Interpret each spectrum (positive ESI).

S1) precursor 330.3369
(330.337 m/z, 100) <C20H44NO2+ precursor>, (88.076 m/z, 12) <C4H10NO+>, (106.086 m/z, 8) <C4H12NO2+>, (70.066 m/z, 7) <C4H8N+>, (312.326 m/z, 7) <C20H42NO+ (loss of H2O)>, (315.050 m/z, 5), (102.092 m/z, 4) <C5H12NO+>, (71.086 m/z, 2) <C5H11+>, (270.052 m/z, 2), (85.102 m/z, 1) <C6H13+>, (286.311 m/z, 1) <C18H40NO+ (loss of C2H4O)>, (316.058 m/z, 1), (287.054 m/z, 1)
Annotation: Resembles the [M+H]+ spectrum of 2,2'-(Tetradecylimino)diethanol (CCCCCCCCCCCCCCN(CCO)CCO, m/z 302.3054); the precursor differs by +C2H4. Ion C20H44NO2+, neutral C20H43NO2. The link is tentative. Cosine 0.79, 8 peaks. RT 10.4 min.

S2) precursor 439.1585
(421.148 m/z, 100) <C19H26NaO9+ (loss of H2O)>, (439.156 m/z, 42) <C19H28NaO10+ precursor>, (203.053 m/z, 30) <C6H12NaO6+>
Annotation: Tentative composition C19H28NaO10+. (p = 0.65). RT 9.5 min.

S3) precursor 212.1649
(212.165 m/z, 100) <C12H22NO2+ precursor>, (166.159 m/z, 88) <C11H20N+ (loss of CH2O2)>, (149.133 m/z, 65) <C11H17+ (loss of CH5NO2)>, (83.086 m/z, 50) <C6H11+>, (81.070 m/z, 36) <C6H9+>, (93.070 m/z, 35) <C7H9+>, (107.086 m/z, 31) <C8H11+>, (167.143 m/z, 21) <C11H19O+ (loss of CH3NO)>, (121.101 m/z, 19) <C9H13+ (loss of C3H9NO2)>, (97.065 m/z, 17) <C6H9O+>, (111.081 m/z, 17) <C7H11O+>, (95.086 m/z, 16) <C7H11+>, (79.055 m/z, 12) <C6H7+>, (184.170 m/z, 12) <C11H22NO+ (loss of CO)>, (100.076 m/z, 11) <C5H10NO+>, (159.117 m/z, 11) <C12H15+ (loss of 2 H2O + NH3)>, (109.101 m/z, 10) <C8H13+>, (114.092 m/z, 9) <C6H12NO+ (loss of C6H10O)>, (97.101 m/z, 8) <C7H13+>, (86.060 m/z, 8) <C4H8NO+>, (194.154 m/z, 7) <C12H20NO+ (loss of H2O)>, (96.081 m/z, 6) <C6H10N+>, (110.097 m/z, 6) <C7H12N+>, (72.081 m/z, 5) <C4H10N+>, (135.117 m/z, 5) <C10H15+ (loss of C2H7NO2)>, (177.128 m/z, 5) <C12H17O+ (loss of H2O + NH3)>, (124.112 m/z, 4) <C8H14N+ (loss of C4H8O2)>, (91.054 m/z, 4) <C7H7+>, (128.107 m/z, 4) <C7H14NO+ (loss of C5H8O)>, (123.117 m/z, 4) <C9H15+ (loss of C3H7NO2)>, (86.097 m/z, 4) <C5H12N+>, (85.065 m/z, 4) <C5H9O+>, (71.086 m/z, 4) <C5H11+>, (71.050 m/z, 4) <C4H7O+>, (133.101 m/z, 4) <C10H13+ (loss of C2H9NO2)>, (125.133 m/z, 4) <C9H17+ (loss of C3H5NO2)>
Annotation: The ion is C12H22NO2+. (p = 1.00). RT 9.6 min.
Structure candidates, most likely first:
- 16% azacyclotridecane-2,13-dione, O=C1CCCCCCCCCCC(=O)N1 as [M+H]+
- 9% 12-amino-12-oxododecanoic acid, NC(=O)CCCCCCCCCCC(=O)O as [M+H-H2O]+ (in silico)
- 75% not listed

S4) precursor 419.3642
(105.070 m/z, 100) <C8H9+>, (384.327 m/z, 85) <C26H42NO+ (loss of H2O + NH3)>, (131.086 m/z, 45) <C10H11+>, (117.070 m/z, 37) <C9H9+>, (401.353 m/z, 24) <C26H45N2O+ (loss of H2O)>, (145.102 m/z, 15) <C11H13+>, (355.301 m/z, 10) <C25H39O+ (loss of CH8N2O)>, (81.070 m/z, 8) <C6H9+>, (143.086 m/z, 8) <C11H11+>, (83.086 m/z, 8) <C6H11+>, (419.365 m/z, 6) <C26H47N2O2+ precursor>, (120.081 m/z, 5) <C8H10N+>, (91.054 m/z, 4) <C7H7+>, (95.086 m/z, 3), (109.101 m/z, 3), (122.097 m/z, 3), (367.298 m/z, 3), (159.117 m/z, 3), (111.081 m/z, 3), (93.070 m/z, 3), (155.086 m/z, 3), (125.096 m/z, 3), (97.065 m/z, 3), (107.086 m/z, 2), (119.086 m/z, 2), (201.165 m/z, 2), (173.134 m/z, 2), (79.055 m/z, 2), (209.134 m/z, 2)
Annotation: C26H47N2O2+; most likely C26H46N2O2 as [M+H]+. No structure assigned. (p = 0.85). RT 9.8 min.

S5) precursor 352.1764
(352.176 m/z, 100) <C18H26NO6+ precursor>, (334.165 m/z, 94) <C18H24NO5+ (loss of H2O)>, (244.134 m/z, 35) <C15H18NO2+>, (262.144 m/z, 21) <C15H20NO3+ (loss of C3H6O3)>, (188.143 m/z, 18) <C13H18N+>, (290.174 m/z, 11) <C17H24NO3+ (loss of CH2O3)>, (206.154 m/z, 8) <C13H20NO+>, (218.154 m/z, 7) <C14H20NO+>, (316.155 m/z, 6) <C18H22NO4+ (loss of 2 H2O)>, (234.148 m/z, 5) <C14H20NO2+>, (216.139 m/z, 4) <C14H18NO+>, (122.059 m/z, 3), (81.069 m/z, 3), (160.111 m/z, 3)
Annotation: The ion is C18H26NO6+. (p = 0.96). RT 11.0 min.

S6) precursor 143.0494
(115.054 m/z, 100) <C9H7+ (loss of CO)>, (143.049 m/z, 65) <C10H7O+ precursor>, (79.018 m/z, 18) <C5H3O+ (loss of C5H4)>, (88.023 m/z, 11), (128.062 m/z, 5), (70.013 m/z, 3)
Annotation: The ion is C10H7O+. (p = 0.94). RT 10.0 min.

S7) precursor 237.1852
(237.185 m/z, 100) <C15H25O2+ precursor>, (137.096 m/z, 96) <C9H13O+>, (109.101 m/z, 76) <C8H13+>, (121.101 m/z, 72) <C9H13+>, (95.086 m/z, 59) <C7H11+>, (179.143 m/z, 55) <C12H19O+ (loss of C3H6O)>, (219.175 m/z, 51) <C15H23O+ (loss of H2O)>, (107.086 m/z, 50) <C8H11+>, (161.133 m/z, 46) <C12H17+ (loss of C3H8O2)>, (177.164 m/z, 45) <C13H21+ (loss of C2H4O2)>, (151.112 m/z, 42) <C10H15O+ (loss of C5H10O)>, (91.054 m/z, 31) <C7H7+>, (177.128 m/z, 28) <C12H17O+ (loss of C3H8O)>, (123.081 m/z, 27) <C8H11O+>, (111.081 m/z, 27) <C7H11O+>, (119.086 m/z, 26) <C9H11+>, (135.117 m/z, 25) <C10H15+>, (175.148 m/z, 22) <C13H19+ (loss of C2H6O2)>, (117.070 m/z, 21) <C9H9+>, (93.070 m/z, 19) <C7H9+>, (133.102 m/z, 19) <C10H13+>, (159.117 m/z, 19) <C12H15+ (loss of C3H10O2)>, (81.070 m/z, 19) <C6H9+>, (201.164 m/z, 17) <C15H21+ (loss of 2 H2O)>, (125.096 m/z, 17) <C8H13O+>, (105.070 m/z, 17) <C8H9+>, (105.034 m/z, 15) <C7H5O+>, (123.117 m/z, 14) <C9H15+>, (83.086 m/z, 13) <C6H11+>, (209.117 m/z, 12), (179.107 m/z, 12) <C11H15O2+ (loss of C4H10)>, (97.065 m/z, 11) <C6H9O+>, (79.055 m/z, 11) <C6H7+>, (95.049 m/z, 10) <C6H7O+>, (192.066 m/z, 10), (163.112 m/z, 10) <C11H15O+ (loss of C4H10O)>
Annotation: The ion is C15H25O2+. Likely class: Prenol lipids. (p = 1.00). RT 11.0 min.

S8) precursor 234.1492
(234.150 m/z, 100) <C14H20NO2+ precursor>, (134.097 m/z, 82) <C9H12N+>, (145.102 m/z, 75) <C11H13+ (loss of C3H7NO2)>, (117.070 m/z, 56) <C9H9+>, (129.070 m/z, 34) <C10H9+>, (176.107 m/z, 22) <C11H14NO+ (loss of C3H6O)>, (157.102 m/z, 8) <C12H13+ (loss of C2H7NO2)>, (175.112 m/z, 5) <C12H15O+ (loss of C2H5NO)>, (119.086 m/z, 3), (91.054 m/z, 3), (147.117 m/z, 3), (128.062 m/z, 3)
Annotation: The ion is C14H20NO2+. (p = 0.96). RT 9.8 min.

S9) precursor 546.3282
(261.221 m/z, 100) <C18H29O+>, (81.070 m/z, 57) <C6H9+>, (95.086 m/z, 45) <C7H11+>, (121.101 m/z, 38) <C9H13+>, (93.070 m/z, 38) <C7H9+>, (107.086 m/z, 37) <C8H11+>, (243.211 m/z, 35) <C18H27+>, (109.101 m/z, 32) <C8H13+>, (135.117 m/z, 29) <C10H15+>, (149.133 m/z, 23) <C11H17+>, (353.270 m/z, 23) <C21H37O4+>, (79.054 m/z, 23) <C6H7+>, (159.117 m/z, 19) <C12H15+>, (119.086 m/z, 18) <C9H11+>, (91.054 m/z, 17) <C7H7+>, (131.086 m/z, 17) <C10H11+>, (161.133 m/z, 17) <C12H17+>, (145.102 m/z, 16) <C11H13+>, (163.149 m/z, 15) <C12H19+>, (173.133 m/z, 15) <C13H17+>, (335.258 m/z, 14) <C21H35O3+>, (133.101 m/z, 14) <C10H13+>, (123.117 m/z, 13) <C9H15+>, (147.117 m/z, 13) <C11H15+>, (105.070 m/z, 13) <C8H9+>, (187.148 m/z, 11) <C14H19+>, (447.348 m/z, 11), (141.018 m/z, 9) <C6H5O4+>, (117.070 m/z, 8) <C9H9+>, (137.133 m/z, 8) <C10H17+>, (83.086 m/z, 7) <C6H11+>, (175.149 m/z, 5) <C13H19+>, (177.164 m/z, 5) <C13H21+>, (85.029 m/z, 5) <C4H5O2+>, (201.165 m/z, 5), (97.101 m/z, 3)
Annotation: C27H48NO10+; most likely C27H44O10 as [M+NH4]+. No structure assigned. Likely class: Fatty Acyls. (p = 0.95). RT 11.2 min.

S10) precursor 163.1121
(107.049 m/z, 100) <C7H7O+ (loss of C4H8)>, (135.081 m/z, 35) <C9H11O+ (loss of C2H4)>, (163.112 m/z, 15) <C11H15O+ precursor>, (135.044 m/z, 4), (145.029 m/z, 2), (117.034 m/z, 2)
Annotation: The ion is C11H15O+. (p = 1.00). RT 10.4 min.
Structure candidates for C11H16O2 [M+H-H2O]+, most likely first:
- 18% 1-(4-ethoxyphenyl)propan-1-ol, CCOc1ccc(C(O)CC)cc1
- 82% not listed

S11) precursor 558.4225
(117.091 m/z, 100) <C6H13O2+>, (175.134 m/z, 41) <C9H19O3+>, (242.285 m/z, 21) <C16H36N+>, (447.345 m/z, 19), (115.076 m/z, 18) <C6H11O2+>, (233.174 m/z, 18) <C12H25O4+>, (331.082 m/z, 5), (448.350 m/z, 5), (101.096 m/z, 5) <C6H13O+>, (99.081 m/z, 4) <C6H11O+>, (291.218 m/z, 4) <C15H31O5+>, (81.070 m/z, 4) <C6H9+>, (97.066 m/z, 4) <C6H9O+>, (207.998 m/z, 4), (91.054 m/z, 3), (71.086 m/z, 3), (123.042 m/z, 3), (225.173 m/z, 3), (135.081 m/z, 3), (104.877 m/z, 2), (85.976 m/z, 2)
Annotation: The ion is C27H60NO10+. Likely class: Organooxygen compounds. (p = 1.00). RT 10.6 min.

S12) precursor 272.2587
(254.248 m/z, 100) <C16H32NO+ (loss of H2O)>, (272.259 m/z, 35) <C16H34NO2+ precursor>, (100.076 m/z, 21) <C5H10NO+>, (86.059 m/z, 11) <C4H8NO+>, (118.087 m/z, 2)
Annotation: C16H34NO2+; most likely C16H33NO2 as [M+H]+. No structure assigned. (p = 0.81). RT 9.5 min.
Structure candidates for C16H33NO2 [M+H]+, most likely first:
- 11% CCCCCCCCCCCCN1CCOC(O)C1 (in silico)
- 89% not listed

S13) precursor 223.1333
(223.134 m/z, 100) <C13H19O3+ precursor>, (105.034 m/z, 92) <C7H5O+>, (177.128 m/z, 23) <C12H17O+ (loss of CH2O2)>, (81.070 m/z, 16) <C6H9+>, (97.065 m/z, 14) <C6H9O+>, (182.126 m/z, 13), (95.049 m/z, 13) <C6H7O+>, (205.123 m/z, 11) <C13H17O2+ (loss of H2O)>, (149.060 m/z, 10) <C9H9O2+ (loss of C4H10O)>, (179.126 m/z, 10), (159.118 m/z, 9) <C12H15+ (loss of CH2O2 + H2O)>, (120.053 m/z, 9), (91.054 m/z, 7) <C7H7+>, (121.101 m/z, 7) <C9H13+>, (107.086 m/z, 7) <C8H11+>, (135.045 m/z, 7) <C8H7O2+ (loss of C5H12O)>, (123.080 m/z, 7) <C8H11O+>, (135.117 m/z, 7) <C10H15+ (loss of C3H4O3)>, (119.086 m/z, 7) <C9H11+>, (92.058 m/z, 6), (95.086 m/z, 6) <C7H11+>, (136.048 m/z, 5), (119.050 m/z, 5) <C8H7O+>, (105.070 m/z, 5) <C8H9+>, (93.070 m/z, 5) <C7H9+>, (79.055 m/z, 5) <C6H7+>, (181.123 m/z, 5) <C11H17O2+ (loss of C2H2O)>, (149.133 m/z, 4) <C11H17+ (loss of C2H2O3)>, (109.102 m/z, 4) <C8H13+>, (163.112 m/z, 4) <C11H15O+ (loss of C2H4O2)>, (131.086 m/z, 4) <C10H11+ (loss of C3H8O3)>, (135.080 m/z, 4) <C9H11O+ (loss of C4H8O2)>, (125.060 m/z, 4) <C7H9O2+ (loss of C6H10O)>, (121.065 m/z, 4), (205.159 m/z, 3), (145.101 m/z, 3)
Annotation: The ion is C13H19O3+. (p = 1.00). RT 10.5 min.

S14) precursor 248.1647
(134.097 m/z, 100) <C9H12N+>, (248.165 m/z, 90) <C15H22NO2+ precursor>, (129.070 m/z, 27) <C10H9+>, (176.107 m/z, 26) <C11H14NO+ (loss of C4H8O)>, (157.102 m/z, 25) <C12H13+ (loss of C3H9NO2)>, (145.102 m/z, 16) <C11H13+>, (117.070 m/z, 15) <C9H9+>, (159.117 m/z, 8) <C12H15+ (loss of C3H7NO2)>, (131.086 m/z, 6) <C10H11+>, (91.054 m/z, 3), (174.129 m/z, 3)
Annotation: C15H22NO2+; most likely C15H21NO2 as [M+H]+. No structure assigned. (p = 0.75). RT 9.7 min.

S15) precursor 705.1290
(353.064 m/z, 100) <C17H14NaO7+>, (529.097 m/z, 23) <C23H22NaO13+>, (375.055 m/z, 12), (199.021 m/z, 10) <C6H8NaO6+>, (119.011 m/z, 4) <C5H4NaO2+>, (111.044 m/z, 3)
Annotation: C29H30NaO19+; most likely C29H30O19 as [M+Na]+. No structure assigned. Likely class: Flavonoids. (p = 0.96). RT 10.4 min.

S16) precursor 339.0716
(339.072 m/z, 100) <C15H15O9+ precursor>, (249.040 m/z, 98) <C12H9O6+ (loss of C3H6O3)>, (205.050 m/z, 55) <C11H9O4+>, (249.076 m/z, 30) <C13H13O5+ (loss of C2H2O4)>, (153.018 m/z, 19) <C7H5O4+>, (293.065 m/z, 13) <C14H13O7+ (loss of CH2O2)>, (295.081 m/z, 13) <C14H15O7+ (loss of CO2)>, (177.055 m/z, 12) <C10H9O3+>, (321.061 m/z, 12) <C15H13O8+ (loss of H2O)>, (147.044 m/z, 8) <C9H7O2+>, (233.044 m/z, 6) <C12H9O5+>, (231.065 m/z, 5) <C13H11O4+>, (247.059 m/z, 5) <C13H11O5+ (loss of C2H4O4)>, (219.066 m/z, 5) <C12H11O4+>, (195.029 m/z, 5) <C9H7O5+>, (229.050 m/z, 5) <C13H9O4+>, (275.056 m/z, 5) <C14H11O6+ (loss of CH2O2 + H2O)>, (145.029 m/z, 4) <C9H5O2+>, (192.042 m/z, 4), (123.081 m/z, 4), (81.070 m/z, 3), (218.058 m/z, 2), (217.050 m/z, 2), (193.050 m/z, 2), (79.054 m/z, 2)
Annotation: C15H15O9+; most likely C15H14O9 as [M+H]+. No structure assigned. (p = 0.98). RT 9.4 min.

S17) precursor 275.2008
(275.201 m/z, 100) <C18H27O2+ precursor>, (133.101 m/z, 37) <C10H13+>, (105.070 m/z, 37) <C8H9+>, (119.086 m/z, 32) <C9H11+>, (91.054 m/z, 31) <C7H7+>, (147.117 m/z, 25) <C11H15+>, (81.070 m/z, 21) <C6H9+>, (107.086 m/z, 19) <C8H11+>, (93.070 m/z, 17) <C7H9+>, (131.086 m/z, 17) <C10H11+>, (145.102 m/z, 15) <C11H13+>, (79.055 m/z, 14) <C6H7+>, (95.086 m/z, 13) <C7H11+>, (159.117 m/z, 12) <C12H15+>, (117.070 m/z, 12) <C9H9+>, (257.190 m/z, 11) <C18H25O+ (loss of H2O)>, (88.076 m/z, 10), (161.133 m/z, 9) <C12H17+>, (106.086 m/z, 9), (121.102 m/z, 9) <C9H13+>, (123.081 m/z, 8) <C8H11O+>, (149.096 m/z, 8) <C10H13O+>, (173.133 m/z, 7) <C13H17+>, (135.081 m/z, 7) <C9H11O+>, (121.065 m/z, 7) <C8H9O+>, (163.112 m/z, 6) <C11H15O+>, (109.101 m/z, 6) <C8H13+>, (95.049 m/z, 6) <C6H7O+>, (129.070 m/z, 6) <C10H9+>, (109.065 m/z, 6) <C7H9O+>, (157.101 m/z, 6) <C12H13+>, (83.086 m/z, 6), (70.066 m/z, 6), (97.065 m/z, 4), (171.117 m/z, 4) <C13H15+>, (134.096 m/z, 3)
Annotation: Putatively FA 18:4+1O (C18H28O3, [M+H-H2O]+): CCC=CCC1C(=O)C=CC1CCCCCCCC(=O)O The spectrum does not separate it from FA 18:4;O. Compound class: Fatty Acyls. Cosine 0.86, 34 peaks. RT 9.6 min.

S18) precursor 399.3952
(100.112 m/z, 100) <C6H14N+>, (381.385 m/z, 82) <C24H49N2O+ (loss of H2O)>, (399.395 m/z, 52) <C24H51N2O2+ precursor>, (117.139 m/z, 15) <C6H17N2+>, (123.042 m/z, 11), (83.086 m/z, 9) <C6H11+>, (364.359 m/z, 6), (131.071 m/z, 5), (150.056 m/z, 5), (178.050 m/z, 4), (81.070 m/z, 2) <C6H9+>, (95.086 m/z, 2) <C7H11+>, (111.044 m/z, 2)
Annotation: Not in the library, but it fragments like 3-hydroxyoctadecanoyl amylamine (CCCCCCCCCCCCCCCC(O)CC(=O)NCCCCC) offset by +29.0265 = +CH3N. That gives C24H50N2O2 ([M+H]+). The link is tentative. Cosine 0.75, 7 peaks. RT 9.8 min.

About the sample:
MS platform: Q Exactive
Run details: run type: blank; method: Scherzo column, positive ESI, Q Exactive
Study: Tomato Endophyte Positive Mode
Keywords: Tomato, Endophyte
Accession: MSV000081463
